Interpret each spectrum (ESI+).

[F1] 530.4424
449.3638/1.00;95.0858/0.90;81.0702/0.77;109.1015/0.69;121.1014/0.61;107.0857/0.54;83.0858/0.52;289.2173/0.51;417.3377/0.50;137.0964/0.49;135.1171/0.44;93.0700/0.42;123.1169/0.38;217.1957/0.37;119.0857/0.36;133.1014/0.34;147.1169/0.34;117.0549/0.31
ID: Likely formula C30H56O6 ([M+NH4]+, ion C30H60NO6+). (p = 0.98). Retention 721 s.

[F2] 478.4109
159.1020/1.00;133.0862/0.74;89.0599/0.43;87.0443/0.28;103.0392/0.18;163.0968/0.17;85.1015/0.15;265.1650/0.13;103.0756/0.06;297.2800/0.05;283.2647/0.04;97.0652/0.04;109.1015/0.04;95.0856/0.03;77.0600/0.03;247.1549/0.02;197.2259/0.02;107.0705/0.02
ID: Likely formula C26H52O6 ([M+NH4]+, ion C26H56NO6+). (p = 0.97). Retention 725 s.

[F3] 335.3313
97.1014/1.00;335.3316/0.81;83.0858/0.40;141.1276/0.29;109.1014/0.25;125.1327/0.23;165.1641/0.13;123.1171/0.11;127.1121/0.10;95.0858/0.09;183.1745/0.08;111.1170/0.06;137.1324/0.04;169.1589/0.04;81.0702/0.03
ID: Ion formula C23H43O+; adduct and structure open. (p = 0.91). Retention 752 s.

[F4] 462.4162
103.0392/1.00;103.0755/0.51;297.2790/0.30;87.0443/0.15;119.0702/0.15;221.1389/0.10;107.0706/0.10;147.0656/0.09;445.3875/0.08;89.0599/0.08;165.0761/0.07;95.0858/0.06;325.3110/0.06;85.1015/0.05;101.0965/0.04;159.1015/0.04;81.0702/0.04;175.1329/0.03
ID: Likely formula C26H52O5 ([M+NH4]+, ion C26H56NO5+). (p = 0.87). Retention 781 s.

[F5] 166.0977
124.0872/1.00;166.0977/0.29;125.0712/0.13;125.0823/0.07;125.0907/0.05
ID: Likely formula C8H11N3O ([M+H]+, ion C8H12N3O+). (p = 0.88). Retention 784 s.
Possible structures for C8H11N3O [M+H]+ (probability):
N-(2,5-dimethylpyrimidin-4-yl)acetamide, CC(=O)Nc1nc(C)ncc1C (in silico) 9%
CC(=O)Nc1cnc(C)nc1C (in silico) 4%
CC(=O)Nc1nc(C)cnc1C (in silico) 4%
none of these 83%

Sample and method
Source given for the study: environmental samples
Instrument: Q Exactive
Study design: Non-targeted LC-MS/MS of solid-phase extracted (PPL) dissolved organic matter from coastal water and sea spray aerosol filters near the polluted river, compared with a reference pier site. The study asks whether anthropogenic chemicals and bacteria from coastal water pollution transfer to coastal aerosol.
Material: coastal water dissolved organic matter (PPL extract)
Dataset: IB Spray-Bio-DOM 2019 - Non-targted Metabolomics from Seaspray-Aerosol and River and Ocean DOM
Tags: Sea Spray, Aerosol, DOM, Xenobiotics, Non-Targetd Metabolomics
